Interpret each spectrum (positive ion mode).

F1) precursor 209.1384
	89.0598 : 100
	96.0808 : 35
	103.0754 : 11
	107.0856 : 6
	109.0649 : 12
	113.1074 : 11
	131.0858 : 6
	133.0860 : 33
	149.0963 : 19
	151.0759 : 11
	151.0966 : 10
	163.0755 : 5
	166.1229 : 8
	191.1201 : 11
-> C9H21O5+; most likely C9H20O5 as [M+H]+. No structure assigned. Elutes at 2.4 min.
Assigned peaks: m/z 89.0598 C4H9O2+ | m/z 103.0754 C5H11O2+ | m/z 107.0856 C8H11+ | m/z 109.0649 C7H9O+ | m/z 151.0966 C6H15O4+ loss of C3H6O

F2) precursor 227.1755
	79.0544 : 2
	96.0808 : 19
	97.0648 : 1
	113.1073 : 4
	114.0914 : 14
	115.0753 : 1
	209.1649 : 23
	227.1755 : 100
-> Ion formula C12H23N2O2+; adduct and structure open. Elutes at 2.5 min.
Assigned peaks: m/z 79.0544 C6H7+ | m/z 96.0808 C6H10N+ | m/z 113.1073 C6H13N2+ | m/z 114.0914 C6H12NO+ | m/z 115.0753 C6H11O2+ | m/z 209.1649 C12H21N2O+ loss of H2O | m/z 227.1755 C12H23N2O2+ (precursor)

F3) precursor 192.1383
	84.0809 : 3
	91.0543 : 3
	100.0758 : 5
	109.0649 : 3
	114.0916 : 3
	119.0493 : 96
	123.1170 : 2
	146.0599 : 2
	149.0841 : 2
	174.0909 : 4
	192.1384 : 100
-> Ion formula C12H18NO+; adduct and structure open. Likely class: Benzene and substituted derivatives. Elutes at 2.3 min.
Assigned peaks: m/z 100.0758 C5H10NO+ loss of C7H8 | m/z 119.0493 C8H7O+ loss of C4H11N | m/z 192.1384 C12H18NO+ (precursor)

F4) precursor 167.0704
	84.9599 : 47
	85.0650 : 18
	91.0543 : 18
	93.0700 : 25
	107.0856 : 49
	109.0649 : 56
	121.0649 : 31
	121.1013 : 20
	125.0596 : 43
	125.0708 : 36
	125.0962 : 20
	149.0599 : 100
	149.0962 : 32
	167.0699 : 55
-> Ion formula C9H11O3+; adduct and structure open. Elutes at 2.4 min.
Assigned peaks: m/z 85.0650 C5H9O+ loss of C4H2O2 | m/z 91.0543 C7H7+ loss of C2H4O3 | m/z 93.0700 C7H9+ loss of C2H2O3 | m/z 109.0649 C7H9O+ loss of C2H2O2 | m/z 121.0649 C8H9O+ loss of CH2O2 | m/z 125.0596 C7H9O2+ loss of C2H2O | m/z 149.0599 C9H9O2+ loss of H2O | m/z 167.0699 C9H11O3+ (precursor)

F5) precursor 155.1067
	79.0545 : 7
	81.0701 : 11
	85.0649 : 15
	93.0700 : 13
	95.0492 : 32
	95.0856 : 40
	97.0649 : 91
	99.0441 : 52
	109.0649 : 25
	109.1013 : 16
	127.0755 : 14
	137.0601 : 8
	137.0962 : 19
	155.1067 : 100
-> Ion formula C9H15O2+; adduct and structure open. Elutes at 2.4 min.
Assigned peaks: m/z 79.0545 C6H7+ loss of C3H8O2 | m/z 81.0701 C6H9+ loss of C3H6O2 | m/z 85.0649 C5H9O+ loss of C4H6O | m/z 93.0700 C7H9+ loss of C2H6O2 | m/z 95.0492 C6H7O+ loss of C3H8O | m/z 95.0856 C7H11+ loss of C2H4O2 | m/z 97.0649 C6H9O+ loss of C3H6O | m/z 99.0441 C5H7O2+ loss of C4H8 | m/z 109.0649 C7H9O+ loss of C2H6O | m/z 109.1013 C8H13+ loss of CH2O2 | m/z 127.0755 C7H11O2+ loss of C2H4 | m/z 137.0962 C9H13O+ loss of H2O | m/z 155.1067 C9H15O2+ (precursor)

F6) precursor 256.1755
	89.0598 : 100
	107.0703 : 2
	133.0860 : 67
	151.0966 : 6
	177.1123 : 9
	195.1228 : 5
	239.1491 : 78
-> [M+NH4]+ of C10H22O6: pentaethylene glycol, OCCOCCOCCOCCOCCO. Likely class: Organooxygen compounds. Elutes at 2.4 min.
Assigned peaks: m/z 89.0598 C4H9O2+ (*CCOCCO) | m/z 151.0966 C6H15O4+ (*OCCOCCOCCO) | m/z 177.1123 C8H17O4+ (*CCOCCOCCOCCO) | m/z 195.1228 C8H19O5+ (*OCCOCCOCCOCCO) | m/z 239.1491 C10H23O6+ loss of NH3
Candidates for C10H22O6 [M+NH4]+, with the chance of each: pentaethylene glycol, OCCOCCOCCOCCOCCO, p=0.91 | not listed, p=0.09

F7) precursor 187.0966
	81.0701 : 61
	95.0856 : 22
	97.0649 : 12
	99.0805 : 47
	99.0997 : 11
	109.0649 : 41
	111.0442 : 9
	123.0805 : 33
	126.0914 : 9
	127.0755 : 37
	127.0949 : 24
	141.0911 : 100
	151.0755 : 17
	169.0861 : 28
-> Ion formula C9H15O4+; adduct and structure open. Elutes at 2.4 min.
Assigned peaks: m/z 81.0701 C6H9+ | m/z 95.0856 C7H11+ loss of C2H4O4 | m/z 97.0649 C6H9O+ loss of C3H6O3 | m/z 99.0805 C6H11O+ loss of C3H4O3 | m/z 109.0649 C7H9O+ loss of C2H6O3 | m/z 111.0442 C6H7O2+ loss of C3H8O2 | m/z 127.0755 C7H11O2+ loss of C2H4O2 | m/z 141.0911 C8H13O2+ loss of CH2O2 | m/z 151.0755 C9H11O2+ loss of 2 H2O | m/z 169.0861 C9H13O3+ loss of H2O

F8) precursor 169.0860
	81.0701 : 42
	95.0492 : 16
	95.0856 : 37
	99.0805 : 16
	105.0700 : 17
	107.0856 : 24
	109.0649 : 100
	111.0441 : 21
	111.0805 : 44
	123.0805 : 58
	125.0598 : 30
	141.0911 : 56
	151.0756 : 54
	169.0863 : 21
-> Ion formula C9H13O3+; adduct and structure open. Elutes at 2.4 min.
Assigned peaks: m/z 81.0701 C6H9+ loss of C3H4O3 | m/z 95.0492 C6H7O+ loss of C3H6O2 | m/z 95.0856 C7H11+ loss of C2H2O3 | m/z 99.0805 C6H11O+ loss of C3H2O2 | m/z 105.0700 C8H9+ loss of CH2O2 + H2O | m/z 107.0856 C8H11+ loss of CH2O3 | m/z 109.0649 C7H9O+ loss of C2H4O2 | m/z 111.0441 C6H7O2+ loss of C3H6O | m/z 111.0805 C7H11O+ loss of C2H2O2 | m/z 125.0598 C7H9O2+ loss of C2H4O | m/z 141.0911 C8H13O2+ loss of CO | m/z 151.0756 C9H11O2+ loss of H2O | m/z 169.0863 C9H13O3+ (precursor)

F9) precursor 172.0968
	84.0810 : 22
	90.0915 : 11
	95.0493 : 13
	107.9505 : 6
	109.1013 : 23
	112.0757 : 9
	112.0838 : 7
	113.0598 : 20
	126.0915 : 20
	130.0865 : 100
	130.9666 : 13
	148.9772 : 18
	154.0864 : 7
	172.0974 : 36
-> C8H14NO3+; most likely C8H13NO3 as [M+H]+. No structure assigned. Elutes at 2.3 min.
Assigned peaks: m/z 84.0810 C5H10N+ loss of C3H4O3 | m/z 90.0915 C4H12NO+ loss of C4H2O2 | m/z 95.0493 C6H7O+ loss of C2H7NO2 | m/z 112.0757 C6H10NO+ loss of C2H4O2 | m/z 113.0598 C6H9O2+ loss of C2H5NO | m/z 126.0915 C7H12NO+ loss of CH2O2 | m/z 130.0865 C6H12NO2+ loss of C2H2O | m/z 154.0864 C8H12NO2+ loss of H2O | m/z 172.0974 C8H14NO3+ (precursor)

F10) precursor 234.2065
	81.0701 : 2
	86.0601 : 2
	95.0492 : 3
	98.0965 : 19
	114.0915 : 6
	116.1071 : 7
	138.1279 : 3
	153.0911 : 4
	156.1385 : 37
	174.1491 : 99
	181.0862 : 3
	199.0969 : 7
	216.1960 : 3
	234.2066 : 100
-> Ion formula C12H28NO3+; adduct and structure open. Likely class: Organooxygen compounds. Elutes at 2.5 min.
Assigned peaks: m/z 98.0965 C6H12N+ | m/z 114.0915 C6H12NO+ | m/z 116.1071 C6H14NO+ | m/z 156.1385 C9H18NO+ loss of C3H10O2 | m/z 174.1491 C9H20NO2+ loss of C3H8O | m/z 234.2066 C12H28NO3+ (precursor)

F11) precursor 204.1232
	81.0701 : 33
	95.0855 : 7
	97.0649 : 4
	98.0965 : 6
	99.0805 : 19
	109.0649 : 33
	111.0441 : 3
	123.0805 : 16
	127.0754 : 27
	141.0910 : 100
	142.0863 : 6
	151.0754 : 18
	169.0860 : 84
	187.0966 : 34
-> Ion formula C9H18NO4+; adduct and structure open. Elutes at 2.4 min.
Assigned peaks: m/z 81.0701 C6H9+ | m/z 95.0855 C7H11+ | m/z 99.0805 C6H11O+ | m/z 109.0649 C7H9O+ loss of C2H9NO3 | m/z 127.0754 C7H11O2+ loss of C2H7NO2 | m/z 141.0910 C8H13O2+ loss of CH5NO2 | m/z 151.0754 C9H11O2+ loss of 2 H2O + NH3 | m/z 169.0860 C9H13O3+ loss of H2O + NH3 | m/z 187.0966 C9H15O4+ loss of NH3

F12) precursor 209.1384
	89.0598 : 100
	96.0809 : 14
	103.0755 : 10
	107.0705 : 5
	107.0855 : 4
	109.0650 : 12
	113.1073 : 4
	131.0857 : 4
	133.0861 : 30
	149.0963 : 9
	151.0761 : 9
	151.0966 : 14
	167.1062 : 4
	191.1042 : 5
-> C9H21O5+; most likely C9H20O5 as [M+H]+. No structure assigned. Likely class: Organooxygen compounds. Elutes at 2.5 min.
Assigned peaks: m/z 89.0598 C4H9O2+ | m/z 103.0755 C5H11O2+ | m/z 107.0705 C4H11O3+ | m/z 109.0650 C7H9O+ | m/z 151.0966 C6H15O4+ loss of C3H6O

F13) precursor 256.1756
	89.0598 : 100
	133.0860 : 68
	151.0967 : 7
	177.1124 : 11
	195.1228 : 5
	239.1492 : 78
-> [M+NH4]+ of C10H22O6: pentaethylene glycol, OCCOCCOCCOCCOCCO. Likely class: Organooxygen compounds. Elutes at 2.3 min.
Assigned peaks: m/z 89.0598 C4H9O2+ (*CCOCCO) | m/z 151.0967 C6H15O4+ (*OCCOCCOCCO) | m/z 177.1124 C8H17O4+ (*CCOCCOCCOCCO) | m/z 195.1228 C8H19O5+ (*OCCOCCOCCOCCO) | m/z 239.1492 C10H23O6+ loss of NH3
Candidates for C10H22O6 [M+NH4]+, with the chance of each: pentaethylene glycol, OCCOCCOCCOCCOCCO, p=0.91 | not listed, p=0.09

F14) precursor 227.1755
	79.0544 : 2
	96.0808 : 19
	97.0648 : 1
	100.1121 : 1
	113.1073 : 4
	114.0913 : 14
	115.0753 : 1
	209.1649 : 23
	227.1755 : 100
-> Ion formula C12H23N2O2+; adduct and structure open. Elutes at 2.4 min.
Assigned peaks: m/z 79.0544 C6H7+ | m/z 96.0808 C6H10N+ | m/z 113.1073 C6H13N2+ | m/z 114.0913 C6H12NO+ | m/z 115.0753 C6H11O2+ | m/z 209.1649 C12H21N2O+ loss of H2O | m/z 227.1755 C12H23N2O2+ (precursor)

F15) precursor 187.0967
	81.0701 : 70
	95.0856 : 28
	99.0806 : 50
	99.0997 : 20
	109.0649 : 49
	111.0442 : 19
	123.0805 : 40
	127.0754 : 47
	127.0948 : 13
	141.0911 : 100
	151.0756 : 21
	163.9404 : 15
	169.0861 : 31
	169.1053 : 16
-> Ion formula C9H15O4+; adduct and structure open. Elutes at 2.3 min.
Assigned peaks: m/z 81.0701 C6H9+ | m/z 95.0856 C7H11+ loss of C2H4O4 | m/z 99.0806 C6H11O+ loss of C3H4O3 | m/z 109.0649 C7H9O+ loss of C2H6O3 | m/z 111.0442 C6H7O2+ loss of C3H8O2 | m/z 127.0754 C7H11O2+ loss of C2H4O2 | m/z 141.0911 C8H13O2+ loss of CH2O2 | m/z 151.0756 C9H11O2+ loss of 2 H2O | m/z 169.0861 C9H13O3+ loss of H2O

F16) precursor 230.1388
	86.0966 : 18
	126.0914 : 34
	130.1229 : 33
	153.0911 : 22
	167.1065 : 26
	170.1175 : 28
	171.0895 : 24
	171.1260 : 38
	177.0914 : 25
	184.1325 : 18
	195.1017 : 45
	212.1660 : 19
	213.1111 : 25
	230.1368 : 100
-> Ion formula C11H20NO4+; adduct and structure open. Elutes at 2.4 min.
Assigned peaks: m/z 153.0911 C9H13O2+ loss of C2H7NO2 | m/z 167.1065 C10H15O2+ loss of CH5NO2 | m/z 170.1175 C9H16NO2+ loss of C2H4O2 | m/z 177.0914 C11H13O2+ loss of 2 H2O + NH3 | m/z 184.1325 C10H18NO2+ loss of CH2O2 | m/z 195.1017 C11H15O3+ loss of H2O + NH3 | m/z 230.1368 C11H20NO4+ (precursor)

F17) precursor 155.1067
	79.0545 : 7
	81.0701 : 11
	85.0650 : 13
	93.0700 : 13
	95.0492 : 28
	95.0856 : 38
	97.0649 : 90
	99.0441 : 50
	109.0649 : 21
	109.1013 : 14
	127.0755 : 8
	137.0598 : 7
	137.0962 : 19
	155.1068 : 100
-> Ion formula C9H15O2+; adduct and structure open. Elutes at 2.3 min.
Assigned peaks: m/z 79.0545 C6H7+ loss of C3H8O2 | m/z 81.0701 C6H9+ loss of C3H6O2 | m/z 85.0650 C5H9O+ loss of C4H6O | m/z 93.0700 C7H9+ loss of C2H6O2 | m/z 95.0492 C6H7O+ loss of C3H8O | m/z 95.0856 C7H11+ loss of C2H4O2 | m/z 97.0649 C6H9O+ loss of C3H6O | m/z 99.0441 C5H7O2+ loss of C4H8 | m/z 109.0649 C7H9O+ loss of C2H6O | m/z 109.1013 C8H13+ loss of CH2O2 | m/z 127.0755 C7H11O2+ loss of C2H4 | m/z 137.0962 C9H13O+ loss of H2O | m/z 155.1068 C9H15O2+ (precursor)

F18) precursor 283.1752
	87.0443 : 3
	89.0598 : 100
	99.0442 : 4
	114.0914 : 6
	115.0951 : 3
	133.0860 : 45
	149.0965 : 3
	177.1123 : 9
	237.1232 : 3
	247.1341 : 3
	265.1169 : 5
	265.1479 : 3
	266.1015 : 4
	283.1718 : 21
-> Formula C12H26O7, ion [M+H]+. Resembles Hexaethylene glycol (OCCOCCOCCOCCOCCOCCO) but not peak for peak; possibly an isomer. Belongs to Organooxygen compounds. Elutes at 2.6 min.
Assigned peaks: m/z 87.0443 C4H7O2+ | m/z 89.0598 C4H9O2+ | m/z 177.1123 C8H17O4+

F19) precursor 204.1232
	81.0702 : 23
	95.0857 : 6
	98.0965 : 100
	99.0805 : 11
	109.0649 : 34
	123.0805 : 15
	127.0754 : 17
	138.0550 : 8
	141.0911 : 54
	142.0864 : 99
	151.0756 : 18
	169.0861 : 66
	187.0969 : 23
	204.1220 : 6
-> Ion formula C9H18NO4+; adduct and structure open. Elutes at 2.5 min.
Assigned peaks: m/z 81.0702 C6H9+ | m/z 95.0857 C7H11+ | m/z 98.0965 C6H12N+ | m/z 99.0805 C6H11O+ | m/z 109.0649 C7H9O+ loss of C2H9NO3 | m/z 127.0754 C7H11O2+ loss of C2H7NO2 | m/z 138.0550 C7H8NO2+ loss of C2H10O2 | m/z 141.0911 C8H13O2+ loss of CH5NO2 | m/z 142.0864 C7H12NO2+ loss of C2H6O2 | m/z 151.0756 C9H11O2+ loss of 2 H2O + NH3 | m/z 169.0861 C9H13O3+ loss of H2O + NH3 | m/z 187.0969 C9H15O4+ loss of NH3 | m/z 204.1220 C9H18NO4+ (precursor)

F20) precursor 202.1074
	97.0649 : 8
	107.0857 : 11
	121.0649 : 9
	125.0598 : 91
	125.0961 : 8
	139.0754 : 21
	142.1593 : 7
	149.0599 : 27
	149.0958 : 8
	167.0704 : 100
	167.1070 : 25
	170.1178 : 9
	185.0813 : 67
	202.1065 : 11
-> Ion formula C9H16NO4+; adduct and structure open. Elutes at 2.4 min.
Assigned peaks: m/z 97.0649 C6H9O+ | m/z 107.0857 C8H11+ loss of CH5NO4 | m/z 121.0649 C8H9O+ loss of CH7NO3 | m/z 125.0598 C7H9O2+ loss of C2H7NO2 | m/z 125.0961 C8H13O+ loss of CH3NO3 | m/z 139.0754 C8H11O2+ loss of CH5NO2 | m/z 149.0599 C9H9O2+ loss of 2 H2O + NH3 | m/z 167.0704 C9H11O3+ loss of H2O + NH3 | m/z 185.0813 C9H13O4+ loss of NH3 | m/z 202.1065 C9H16NO4+ (precursor)

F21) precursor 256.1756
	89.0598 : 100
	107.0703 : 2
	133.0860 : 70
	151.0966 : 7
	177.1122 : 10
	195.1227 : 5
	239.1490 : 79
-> [M+NH4]+ of C10H22O6: pentaethylene glycol, OCCOCCOCCOCCOCCO. Likely class: Organooxygen compounds. Elutes at 2.5 min.
Assigned peaks: m/z 89.0598 C4H9O2+ (*CCOCCO) | m/z 151.0966 C6H15O4+ (*OCCOCCOCCO) | m/z 177.1122 C8H17O4+ (*CCOCCOCCOCCO) | m/z 195.1227 C8H19O5+ (*OCCOCCOCCOCCO) | m/z 239.1490 C10H23O6+ loss of NH3
Candidates for C10H22O6 [M+NH4]+, with the chance of each: pentaethylene glycol, OCCOCCOCCOCCOCCO, p=0.91 | not listed, p=0.09

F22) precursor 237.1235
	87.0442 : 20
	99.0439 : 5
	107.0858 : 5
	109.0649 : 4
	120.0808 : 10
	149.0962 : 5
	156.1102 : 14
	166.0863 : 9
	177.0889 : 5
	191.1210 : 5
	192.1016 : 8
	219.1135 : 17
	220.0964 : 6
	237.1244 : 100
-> Ion formula C12H17N2O3+; adduct and structure open. Elutes at 2.4 min.
Assigned peaks: m/z 87.0442 C4H7O2+ | m/z 99.0439 C5H7O2+ | m/z 107.0858 C8H11+ | m/z 109.0649 C7H9O+ | m/z 120.0808 C8H10N+ | m/z 149.0962 C10H13O+ loss of C2H4N2O2 | m/z 166.0863 C9H12NO2+ loss of C3H5NO | m/z 192.1016 C11H14NO2+ loss of CH3NO | m/z 219.1135 C12H15N2O2+ loss of H2O | m/z 220.0964 C12H14NO3+ loss of NH3 | m/z 237.1244 C12H17N2O3+ (precursor)

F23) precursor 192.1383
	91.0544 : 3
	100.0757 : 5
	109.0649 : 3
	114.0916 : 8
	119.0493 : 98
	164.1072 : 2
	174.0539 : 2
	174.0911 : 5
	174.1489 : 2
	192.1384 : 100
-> Ion formula C12H18NO+; adduct and structure open. Likely class: Benzene and substituted derivatives. Elutes at 2.5 min.
Assigned peaks: m/z 100.0757 C5H10NO+ loss of C7H8 | m/z 114.0916 C6H12NO+ loss of C6H6 | m/z 119.0493 C8H7O+ loss of C4H11N | m/z 192.1384 C12H18NO+ (precursor)

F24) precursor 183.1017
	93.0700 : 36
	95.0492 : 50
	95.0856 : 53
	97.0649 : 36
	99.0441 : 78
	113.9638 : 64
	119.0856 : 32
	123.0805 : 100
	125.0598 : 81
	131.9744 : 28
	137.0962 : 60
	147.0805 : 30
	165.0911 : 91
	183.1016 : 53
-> Ion formula C10H15O3+; adduct and structure open. Elutes at 2.3 min.
Assigned peaks: m/z 93.0700 C7H9+ loss of C3H6O3 | m/z 95.0492 C6H7O+ loss of C4H8O2 | m/z 95.0856 C7H11+ loss of C3H4O3 | m/z 97.0649 C6H9O+ loss of C4H6O2 | m/z 99.0441 C5H7O2+ loss of C5H8O | m/z 119.0856 C9H11+ loss of CH2O2 + H2O | m/z 125.0598 C7H9O2+ loss of C3H6O | m/z 137.0962 C9H13O+ loss of CH2O2 | m/z 147.0805 C10H11O+ loss of 2 H2O | m/z 165.0911 C10H13O2+ loss of H2O | m/z 183.1016 C10H15O3+ (precursor)

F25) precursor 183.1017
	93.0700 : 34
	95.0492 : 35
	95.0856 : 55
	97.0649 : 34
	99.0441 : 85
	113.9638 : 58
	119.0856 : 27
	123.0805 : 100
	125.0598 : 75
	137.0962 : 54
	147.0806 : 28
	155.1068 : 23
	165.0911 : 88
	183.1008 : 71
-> Ion formula C10H15O3+; adduct and structure open. Elutes at 2.4 min.
Assigned peaks: m/z 93.0700 C7H9+ loss of C3H6O3 | m/z 95.0492 C6H7O+ loss of C4H8O2 | m/z 95.0856 C7H11+ loss of C3H4O3 | m/z 97.0649 C6H9O+ loss of C4H6O2 | m/z 99.0441 C5H7O2+ loss of C5H8O | m/z 119.0856 C9H11+ loss of CH2O2 + H2O | m/z 125.0598 C7H9O2+ loss of C3H6O | m/z 137.0962 C9H13O+ loss of CH2O2 | m/z 147.0806 C10H11O+ loss of 2 H2O | m/z 155.1068 C9H15O2+ loss of CO | m/z 165.0911 C10H13O2+ loss of H2O | m/z 183.1008 C10H15O3+ (precursor)

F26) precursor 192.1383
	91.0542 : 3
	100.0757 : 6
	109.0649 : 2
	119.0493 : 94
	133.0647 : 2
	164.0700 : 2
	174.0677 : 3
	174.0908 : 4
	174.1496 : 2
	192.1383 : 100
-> Ion formula C12H18NO+; adduct and structure open. Likely class: Benzene and substituted derivatives. Elutes at 2.4 min.
Assigned peaks: m/z 100.0757 C5H10NO+ loss of C7H8 | m/z 119.0493 C8H7O+ loss of C4H11N | m/z 192.1383 C12H18NO+ (precursor)

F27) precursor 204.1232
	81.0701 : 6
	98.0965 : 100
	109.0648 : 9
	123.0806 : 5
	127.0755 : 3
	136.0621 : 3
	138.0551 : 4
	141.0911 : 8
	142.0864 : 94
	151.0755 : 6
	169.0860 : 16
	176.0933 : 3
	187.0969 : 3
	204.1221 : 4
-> Ion formula C9H18NO4+; adduct and structure open. Elutes at 2.6 min.
Assigned peaks: m/z 81.0701 C6H9+ | m/z 98.0965 C6H12N+ | m/z 109.0648 C7H9O+ loss of C2H9NO3 | m/z 138.0551 C7H8NO2+ loss of C2H10O2 | m/z 141.0911 C8H13O2+ loss of CH5NO2 | m/z 142.0864 C7H12NO2+ loss of C2H6O2 | m/z 151.0755 C9H11O2+ loss of 2 H2O + NH3 | m/z 169.0860 C9H13O3+ loss of H2O + NH3 | m/z 204.1221 C9H18NO4+ (precursor)

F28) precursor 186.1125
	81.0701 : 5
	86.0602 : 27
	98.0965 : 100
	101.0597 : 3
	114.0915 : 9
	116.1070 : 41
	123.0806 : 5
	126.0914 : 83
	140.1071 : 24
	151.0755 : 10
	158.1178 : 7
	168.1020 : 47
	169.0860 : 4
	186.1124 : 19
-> Ion formula C9H16NO3+; adduct and structure open. Elutes at 2.3 min.
Assigned peaks: m/z 81.0701 C6H9+ | m/z 86.0602 C4H8NO+ | m/z 98.0965 C6H12N+ loss of C3H4O3 | m/z 114.0915 C6H12NO+ loss of C3H4O2 | m/z 116.1070 C6H14NO+ loss of C3H2O2 | m/z 126.0914 C7H12NO+ loss of C2H4O2 | m/z 140.1071 C8H14NO+ loss of CH2O2 | m/z 151.0755 C9H11O2+ loss of H2O + NH3 | m/z 158.1178 C8H16NO2+ loss of CO | m/z 168.1020 C9H14NO2+ loss of H2O | m/z 186.1124 C9H16NO3+ (precursor)

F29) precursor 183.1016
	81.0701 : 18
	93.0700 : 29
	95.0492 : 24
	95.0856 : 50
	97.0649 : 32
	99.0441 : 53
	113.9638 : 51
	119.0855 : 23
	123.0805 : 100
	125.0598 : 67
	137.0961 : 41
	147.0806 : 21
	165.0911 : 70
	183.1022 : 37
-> Ion formula C10H15O3+; adduct and structure open. Elutes at 2.6 min.
Assigned peaks: m/z 81.0701 C6H9+ | m/z 93.0700 C7H9+ loss of C3H6O3 | m/z 95.0492 C6H7O+ loss of C4H8O2 | m/z 95.0856 C7H11+ loss of C3H4O3 | m/z 97.0649 C6H9O+ loss of C4H6O2 | m/z 99.0441 C5H7O2+ loss of C5H8O | m/z 119.0855 C9H11+ loss of CH2O2 + H2O | m/z 125.0598 C7H9O2+ loss of C3H6O | m/z 137.0961 C9H13O+ loss of CH2O2 | m/z 147.0806 C10H11O+ loss of 2 H2O | m/z 165.0911 C10H13O2+ loss of H2O | m/z 183.1022 C10H15O3+ (precursor)

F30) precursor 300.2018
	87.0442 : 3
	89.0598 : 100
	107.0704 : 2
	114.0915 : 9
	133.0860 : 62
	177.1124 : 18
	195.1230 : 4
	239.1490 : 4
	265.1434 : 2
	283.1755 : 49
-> [M+NH4]+ of C12H26O7: Hexaethylene glycol, OCCOCCOCCOCCOCCOCCO. Likely class: Organooxygen compounds. Elutes at 2.6 min.
Assigned peaks: m/z 89.0598 C4H9O2+ (*CCOCCO) | m/z 195.1230 C8H19O5+ (*OCCOCCOCCOCCO) | m/z 283.1755 C12H27O7+ loss of NH3
Candidates for C12H26O7 [M+NH4]+, with the chance of each: Hexaethylene glycol, OCCOCCOCCOCCOCCOCCO, p=0.94 | not listed, p=0.06

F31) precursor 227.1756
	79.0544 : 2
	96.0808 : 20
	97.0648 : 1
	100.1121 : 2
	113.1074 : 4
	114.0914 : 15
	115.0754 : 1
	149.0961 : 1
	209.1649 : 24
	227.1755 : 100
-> Ion formula C12H23N2O2+; adduct and structure open. Elutes at 2.3 min.
Assigned peaks: m/z 79.0544 C6H7+ | m/z 96.0808 C6H10N+ | m/z 100.1121 C6H14N+ | m/z 113.1074 C6H13N2+ | m/z 114.0914 C6H12NO+ | m/z 115.0754 C6H11O2+ | m/z 209.1649 C12H21N2O+ loss of H2O | m/z 227.1755 C12H23N2O2+ (precursor)

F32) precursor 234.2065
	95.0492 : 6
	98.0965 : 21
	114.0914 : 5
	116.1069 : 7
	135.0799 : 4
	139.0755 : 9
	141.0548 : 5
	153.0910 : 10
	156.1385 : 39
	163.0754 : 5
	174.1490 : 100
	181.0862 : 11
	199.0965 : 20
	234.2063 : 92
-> C12H28NO3+; most likely C12H27NO3 as [M+H]+. No structure assigned. Likely class: Organooxygen compounds. Elutes at 2.4 min.
Assigned peaks: m/z 95.0492 C6H7O+ | m/z 98.0965 C6H12N+ | m/z 114.0914 C6H12NO+ | m/z 116.1069 C6H14NO+ | m/z 156.1385 C9H18NO+ loss of C3H10O2 | m/z 174.1490 C9H20NO2+ loss of C3H8O | m/z 234.2063 C12H28NO3+ (precursor)

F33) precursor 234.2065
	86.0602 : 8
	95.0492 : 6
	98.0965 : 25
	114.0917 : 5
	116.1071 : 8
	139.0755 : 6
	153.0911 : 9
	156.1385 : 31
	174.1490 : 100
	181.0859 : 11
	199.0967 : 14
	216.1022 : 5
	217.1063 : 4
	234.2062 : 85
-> C12H28NO3+; most likely C12H27NO3 as [M+H]+. No structure assigned. Likely class: Organooxygen compounds. Elutes at 2.6 min.
Assigned peaks: m/z 86.0602 C4H8NO+ | m/z 95.0492 C6H7O+ | m/z 98.0965 C6H12N+ | m/z 114.0917 C6H12NO+ | m/z 116.1071 C6H14NO+ | m/z 156.1385 C9H18NO+ loss of C3H10O2 | m/z 174.1490 C9H20NO2+ loss of C3H8O | m/z 234.2062 C12H28NO3+ (precursor)

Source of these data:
Source given for the study: environmental samples
Instrument: Q Exactive
Study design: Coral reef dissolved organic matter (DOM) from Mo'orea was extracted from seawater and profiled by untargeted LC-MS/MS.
Setting: coral reef, Mo'orea
Material: seawater DOM (PPL extract)
Method: Q Exactive LC-MS/MS, PPL extract
Study: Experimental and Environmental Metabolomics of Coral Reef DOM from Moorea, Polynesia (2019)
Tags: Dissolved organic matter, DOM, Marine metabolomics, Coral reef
